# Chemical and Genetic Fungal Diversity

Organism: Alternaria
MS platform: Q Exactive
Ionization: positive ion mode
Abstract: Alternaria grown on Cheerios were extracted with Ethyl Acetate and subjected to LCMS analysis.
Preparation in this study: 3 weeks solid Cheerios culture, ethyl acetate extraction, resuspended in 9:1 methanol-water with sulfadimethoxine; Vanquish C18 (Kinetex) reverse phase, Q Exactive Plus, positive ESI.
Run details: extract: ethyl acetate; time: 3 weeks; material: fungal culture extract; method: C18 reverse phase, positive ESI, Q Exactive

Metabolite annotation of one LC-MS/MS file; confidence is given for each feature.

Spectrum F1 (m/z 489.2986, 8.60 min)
major (> 10 %): 81.0697 [C6H9+] 149.1322 [C11H17+] 271.1688 [C18H23O2+] 297.1479 [C19H21O3+] 313.1791 [C20H25O3+] 314.1826 489.2985 [C32H41O4+ precursor]. minor (≤ 10 %): 67.0542 93.0697 [C7H9+] 107.0853 [C8H11+] 121.1010 150.1355 298.1513 339.1582 [C21H23O4+].
-> Formula only (level 4): ion C32H41O4+; adduct uncertain.

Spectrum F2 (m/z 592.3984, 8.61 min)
major (> 10 %): 67.0543 [C5H7+] 81.0698 [C6H9+] 93.0698 [C7H9+] 95.0854 [C7H11+] 107.0854 [C8H11+] 149.1322 [C11H17+] 304.1902 [C18H26NO3+] 314.1747 [C19H24NO3+] 330.1693 [C19H24NO4+] 332.1849 [C19H26NO4+] 564.4034 [C36H54NO4+ (loss of CO)] 574.3873 [C37H52NO4+ (loss of H2O)] 575.3903 592.3981 [C37H54NO5+ precursor].
-> Tentative composition C37H54NO5+. Another ion of the same compound would help confirm this. Confidence 0.65.

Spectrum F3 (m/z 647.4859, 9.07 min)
major (> 10 %): 67.0542 [C5H7+] 71.0854 [C5H11+] 81.0697 [C6H9+] 95.0854 [C7H11+] 99.0803 [C6H11O+] 133.1009 141.0907 [C8H13O2+] 159.1165 [C12H15+] 177.1271 [C12H17O+] 179.1063 [C11H15O2+] 275.1999 [C18H27O2+] 337.2728 [C21H37O3+] 367.2468 [C21H35O5+] 629.4761 [C39H65O6+ (loss of H2O)].
-> Level 4: C39H66O7 | [M+H]+.

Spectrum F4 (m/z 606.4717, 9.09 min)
major (> 10 %): 67.0554 81.0711 95.0868 109.1025 123.1166 [C9H15+] 165.0544 [C9H9O3+] 279.2314 [C18H31O2+] 287.1638 [C18H23O3+] 288.1670 293.2111 [C18H29O3+] 311.2019. minor (≤ 10 %): 107.0869 294.2135 329.2137.
-> Composition C36H64NO6+; not identified further. Another ion of the same compound would help confirm this. Confidence 0.92.

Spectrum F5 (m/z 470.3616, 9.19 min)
major (> 10 %): 69.0698 [C5H9+] 81.0698 [C6H9+] 95.0854 [C7H11+] 107.0853 [C8H11+] 109.1010 [C8H13+] 121.1010 123.1166 [C9H15+] 135.1166 [C10H15+] 137.1323 [C10H17+] 141.0544 [C7H9O3+] 149.1322 [C11H17+] 167.0699 [C9H11O3+] 207.1012 [C12H15O3+]. minor (≤ 10 %): 93.0697 [C7H9+].
-> Composition C30H48NO3+; not identified further. Class: Prenol lipids. Confidence 1.00.

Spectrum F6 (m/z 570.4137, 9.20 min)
major (> 10 %): 252.2681 [C17H34N+] 264.2681 [C18H34N+] 282.2785 [C18H36NO+] 283.2819 570.4139 [C35H56NO5+ precursor]. minor (≤ 10 %): 56.0497 [C3H6N+] 67.0542 [C5H7+] 69.0698 81.0697 [C6H9+] 83.0853 93.0697 [C7H9+] 95.0854 [C7H11+] 149.1322 522.3932.
-> Composition C35H56NO5+; not identified further. Confidence 0.94.

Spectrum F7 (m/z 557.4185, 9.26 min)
major (> 10 %): 67.0542 [C5H7+] 81.0697 [C6H9+] 95.0853 [C7H11+] 105.0697 [C8H9+] 109.1010 [C8H13+] 111.0438 [C6H7O2+] 129.0543 [C6H9O3+] 147.1165 165.1270 [C11H17O+] 277.1793 [C17H25O3+]. minor (≤ 10 %): 119.0853 [C9H11+] 123.1166 [C9H15+] 145.1009 [C11H13+] 259.1687 [C17H23O2+].
-> The ion is best explained as C35H57O5+.

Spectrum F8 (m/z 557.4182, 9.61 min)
major (> 10 %): 85.0646 [C5H9O+] 111.0438 [C6H7O2+] 129.0543 [C6H9O3+] 147.1165. minor (≤ 10 %): 67.0542 73.0647 81.0697 83.0490 105.0697 [C8H9+] 130.0577 149.1321 165.0906 277.1792 [C17H25O3+] 539.4065.
-> Tentative composition C35H57O5+. Confidence 0.82.
